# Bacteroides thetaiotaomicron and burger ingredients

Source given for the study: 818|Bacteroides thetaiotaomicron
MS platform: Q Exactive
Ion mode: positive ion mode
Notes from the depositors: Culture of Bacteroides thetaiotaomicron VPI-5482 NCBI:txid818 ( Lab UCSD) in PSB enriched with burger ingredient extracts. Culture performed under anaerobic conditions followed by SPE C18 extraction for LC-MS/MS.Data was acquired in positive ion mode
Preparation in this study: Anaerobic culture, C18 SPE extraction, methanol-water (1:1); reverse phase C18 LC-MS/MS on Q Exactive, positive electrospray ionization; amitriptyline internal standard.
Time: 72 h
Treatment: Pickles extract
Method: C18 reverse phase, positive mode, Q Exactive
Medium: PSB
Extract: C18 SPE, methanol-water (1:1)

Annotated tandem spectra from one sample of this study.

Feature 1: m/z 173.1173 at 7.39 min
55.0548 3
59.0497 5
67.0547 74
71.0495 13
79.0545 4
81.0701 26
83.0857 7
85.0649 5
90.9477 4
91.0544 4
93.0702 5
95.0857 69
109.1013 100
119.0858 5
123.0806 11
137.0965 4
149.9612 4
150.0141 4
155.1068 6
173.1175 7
Ion formula C9H17O3+; adduct and structure open. (p = 1.00).
Annotated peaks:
  m/z 59.0497 C3H7O+ (loss of C6H10O2)
  m/z 67.0547 C5H7+ (loss of C4H10O3)
  m/z 71.0495 C4H7O+ (loss of C5H10O2)
  m/z 81.0701 C6H9+ (loss of C3H8O3)
  m/z 83.0857 C6H11+ (loss of C3H6O3)
  m/z 85.0649 C5H9O+ (loss of C4H8O2)
  m/z 93.0702 C7H9+ (loss of C2H8O3)
  m/z 95.0857 C7H11+ (loss of C2H6O3)
  m/z 109.1013 C8H13+ (loss of CH2O2 + H2O)
  m/z 119.0858 C9H11+ (loss of 3 H2O)
  m/z 123.0806 C8H11O+ (loss of CH6O2)
  m/z 155.1068 C9H15O2+ (loss of H2O)
  m/z 173.1175 C9H17O3+ (precursor)

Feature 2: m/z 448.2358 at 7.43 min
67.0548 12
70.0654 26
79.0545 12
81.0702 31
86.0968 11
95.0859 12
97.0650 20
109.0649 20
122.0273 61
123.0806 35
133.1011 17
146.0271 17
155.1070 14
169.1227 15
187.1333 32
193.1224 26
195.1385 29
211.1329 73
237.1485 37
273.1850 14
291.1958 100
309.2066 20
C21H38NO7S+; most likely C21H37NO7S as [M+H]+. No structure assigned. (p = 0.91).
Annotated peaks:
  m/z 67.0548 C5H7+
  m/z 70.0654 C4H8N+
  m/z 79.0545 C6H7+
  m/z 81.0702 C6H9+
  m/z 86.0968 C5H12N+
  m/z 95.0859 C7H11+
  m/z 97.0650 C6H9O+
  m/z 109.0649 C7H9O+
  m/z 122.0273 C3H8NO2S+
  m/z 123.0806 C8H11O+
  m/z 133.1011 C10H13+
  m/z 146.0271 C5H8NO2S+
  m/z 155.1070 C9H15O2+
  m/z 169.1227 C10H17O2+
  m/z 187.1333 C10H19O3+
  m/z 193.1224 C12H17O2+
  m/z 195.1385 C12H19O2+
  m/z 211.1329 C12H19O3+
  m/z 237.1485 C14H21O3+
  m/z 273.1850 C18H25O2+ (loss of C3H13NO5S)
  m/z 291.1958 C18H27O3+ (loss of C3H11NO4S)
  m/z 309.2066 C18H29O4+ (loss of C3H9NO3S)

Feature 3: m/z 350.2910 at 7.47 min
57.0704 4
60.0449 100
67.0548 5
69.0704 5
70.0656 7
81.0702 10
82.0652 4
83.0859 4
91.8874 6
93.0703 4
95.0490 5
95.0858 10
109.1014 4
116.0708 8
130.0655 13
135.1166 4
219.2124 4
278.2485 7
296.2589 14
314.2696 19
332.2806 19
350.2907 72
Ion formula C18H40NO5+; adduct and structure open. (p = 1.00).
Annotated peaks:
  m/z 57.0704 C4H9+
  m/z 60.0449 C2H6NO+
  m/z 67.0548 C5H7+
  m/z 69.0704 C5H9+
  m/z 70.0656 C4H8N+
  m/z 81.0702 C6H9+
  m/z 93.0703 C7H9+
  m/z 95.0490 C6H7O+
  m/z 95.0858 C7H11+
  m/z 109.1014 C8H13+
  m/z 116.0708 C5H10NO2+
  m/z 135.1166 C10H15+
  m/z 278.2485 C18H32NO+ (loss of H8O4)
  m/z 296.2589 C18H34NO2+ (loss of 3 H2O)
  m/z 314.2696 C18H36NO3+ (loss of 2 H2O)
  m/z 332.2806 C18H38NO4+ (loss of H2O)
  m/z 350.2907 C18H40NO5+ (precursor)

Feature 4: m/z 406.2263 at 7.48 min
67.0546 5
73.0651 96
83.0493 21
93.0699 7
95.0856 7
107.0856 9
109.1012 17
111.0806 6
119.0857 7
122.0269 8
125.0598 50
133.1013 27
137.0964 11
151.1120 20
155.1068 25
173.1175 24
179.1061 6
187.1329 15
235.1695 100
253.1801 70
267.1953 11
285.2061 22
Ion formula C19H36NO6S+; adduct and structure open. (p = 0.90).
Annotated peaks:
  m/z 67.0546 C5H7+
  m/z 73.0651 C4H9O+
  m/z 83.0493 C5H7O+
  m/z 93.0699 C7H9+
  m/z 95.0856 C7H11+
  m/z 107.0856 C8H11+
  m/z 109.1012 C8H13+
  m/z 111.0806 C7H11O+
  m/z 119.0857 C9H11+
  m/z 122.0269 C3H8NO2S+
  m/z 125.0598 C7H9O2+
  m/z 133.1013 C10H13+
  m/z 137.0964 C9H13O+
  m/z 151.1120 C10H15O+
  m/z 155.1068 C9H15O2+
  m/z 173.1175 C9H17O3+
  m/z 179.1061 C11H15O2+
  m/z 187.1329 C10H19O3+
  m/z 235.1695 C15H23O2+ (loss of C4H13NO4S)
  m/z 253.1801 C15H25O3+ (loss of C4H11NO3S)
  m/z 267.1953 C16H27O3+ (loss of C3H9NO3S)
  m/z 285.2061 C16H29O4+ (loss of C3H7NO2S)

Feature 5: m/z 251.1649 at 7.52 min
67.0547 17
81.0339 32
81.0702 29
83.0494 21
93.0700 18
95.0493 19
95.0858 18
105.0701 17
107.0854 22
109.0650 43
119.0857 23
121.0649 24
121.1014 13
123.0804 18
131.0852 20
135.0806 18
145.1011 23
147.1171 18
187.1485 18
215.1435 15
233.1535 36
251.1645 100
Ion formula C15H23O3+; adduct and structure open. (p = 1.00).
Annotated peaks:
  m/z 67.0547 C5H7+ (loss of C10H16O3)
  m/z 81.0339 C5H5O+ (loss of C10H18O2)
  m/z 81.0702 C6H9+ (loss of C9H14O3)
  m/z 83.0494 C5H7O+ (loss of C10H16O2)
  m/z 93.0700 C7H9+ (loss of C8H14O3)
  m/z 95.0493 C6H7O+ (loss of C9H16O2)
  m/z 95.0858 C7H11+ (loss of C8H12O3)
  m/z 105.0701 C8H9+ (loss of C7H14O3)
  m/z 107.0854 C8H11+ (loss of C7H12O3)
  m/z 109.0650 C7H9O+ (loss of C8H14O2)
  m/z 119.0857 C9H11+ (loss of C6H12O3)
  m/z 121.0649 C8H9O+ (loss of C7H14O2)
  m/z 121.1014 C9H13+ (loss of C6H10O3)
  m/z 123.0804 C8H11O+ (loss of C7H12O2)
  m/z 131.0852 C10H11+ (loss of C5H12O3)
  m/z 135.0806 C9H11O+ (loss of C6H12O2)
  m/z 145.1011 C11H13+ (loss of C4H10O3)
  m/z 147.1171 C11H15+ (loss of C4H8O3)
  m/z 187.1485 C14H19+ (loss of CH2O2 + H2O)
  m/z 215.1435 C15H19O+ (loss of 2 H2O)
  m/z 233.1535 C15H21O2+ (loss of H2O)
  m/z 251.1645 C15H23O3+ (precursor)
Ranked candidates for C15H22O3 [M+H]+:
  0.10 11-(furan-2-yl)undec-9-enoic acid, O=C(O)CCCCCCCC=CCc1ccco1
  0.90 not listed

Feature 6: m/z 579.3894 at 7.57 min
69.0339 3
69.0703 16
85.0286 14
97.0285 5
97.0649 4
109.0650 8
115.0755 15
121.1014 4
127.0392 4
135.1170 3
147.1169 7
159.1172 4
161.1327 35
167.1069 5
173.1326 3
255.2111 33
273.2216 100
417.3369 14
Level 3: C33H54O8 | [M+H]+ | Timosaponin a1 or isomer | CC1CCC2(OC1)OC1CC3C4CCC5CC(OC6OC(CO)C(O)C(O)C6O)CCC5(C)C4CCC3(C)C1C2C. Class: Lipids and lipid-like molecules > Steroids and steroid derivatives.
Annotated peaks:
  m/z 69.0703 C5H9+
  m/z 85.0286 C4H5O2+
  m/z 97.0285 C5H5O2+
  m/z 115.0755 C6H11O2+
  m/z 121.1014 C9H13+
  m/z 127.0392 C6H7O3+
  m/z 147.1169 C11H15+
  m/z 159.1172 C12H15+
  m/z 161.1327 C12H17+
  m/z 173.1326 C13H17+
  m/z 255.2111 C19H27+
  m/z 273.2216 C19H29O+

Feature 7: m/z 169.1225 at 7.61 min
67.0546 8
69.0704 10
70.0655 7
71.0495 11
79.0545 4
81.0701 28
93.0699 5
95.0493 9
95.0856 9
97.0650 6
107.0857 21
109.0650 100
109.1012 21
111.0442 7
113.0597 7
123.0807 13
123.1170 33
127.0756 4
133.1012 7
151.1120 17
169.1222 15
Ion formula C10H17O2+; adduct and structure open. (p = 1.00).
Annotated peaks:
  m/z 67.0546 C5H7+ (loss of C5H10O2)
  m/z 69.0704 C5H9+ (loss of C5H8O2)
  m/z 71.0495 C4H7O+ (loss of C6H10O)
  m/z 81.0701 C6H9+ (loss of C4H8O2)
  m/z 93.0699 C7H9+ (loss of C3H8O2)
  m/z 95.0493 C6H7O+ (loss of C4H10O)
  m/z 95.0856 C7H11+ (loss of C3H6O2)
  m/z 97.0650 C6H9O+ (loss of C4H8O)
  m/z 107.0857 C8H11+ (loss of C2H6O2)
  m/z 109.0650 C7H9O+ (loss of C3H8O)
  m/z 109.1012 C8H13+ (loss of C2H4O2)
  m/z 111.0442 C6H7O2+ (loss of C4H10)
  m/z 113.0597 C6H9O2+ (loss of C4H8)
  m/z 123.0807 C8H11O+ (loss of C2H6O)
  m/z 123.1170 C9H15+ (loss of CH2O2)
  m/z 133.1012 C10H13+ (loss of 2 H2O)
  m/z 151.1120 C10H15O+ (loss of H2O)
  m/z 169.1222 C10H17O2+ (precursor)

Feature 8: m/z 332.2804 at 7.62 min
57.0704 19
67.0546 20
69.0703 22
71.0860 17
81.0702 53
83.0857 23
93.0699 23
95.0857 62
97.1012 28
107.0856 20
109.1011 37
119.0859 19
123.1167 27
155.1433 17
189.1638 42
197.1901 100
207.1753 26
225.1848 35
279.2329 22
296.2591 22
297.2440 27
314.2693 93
Tentative composition C18H38NO4+. (p = 0.70).
Annotated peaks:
  m/z 57.0704 C4H9+
  m/z 67.0546 C5H7+
  m/z 69.0703 C5H9+
  m/z 71.0860 C5H11+
  m/z 81.0702 C6H9+
  m/z 83.0857 C6H11+
  m/z 93.0699 C7H9+
  m/z 95.0857 C7H11+
  m/z 97.1012 C7H13+
  m/z 107.0856 C8H11+
  m/z 109.1011 C8H13+
  m/z 119.0859 C9H11+
  m/z 123.1167 C9H15+
  m/z 155.1433 C10H19O+ (loss of C8H19NO3)
  m/z 197.1901 C13H25O+ (loss of C5H13NO3)
  m/z 279.2329 C18H31O2+ (loss of 2 H2O + NH3)
  m/z 296.2591 C18H34NO2+ (loss of 2 H2O)
  m/z 297.2440 C18H33O3+ (loss of H2O + NH3)
  m/z 314.2693 C18H36NO3+ (loss of H2O)
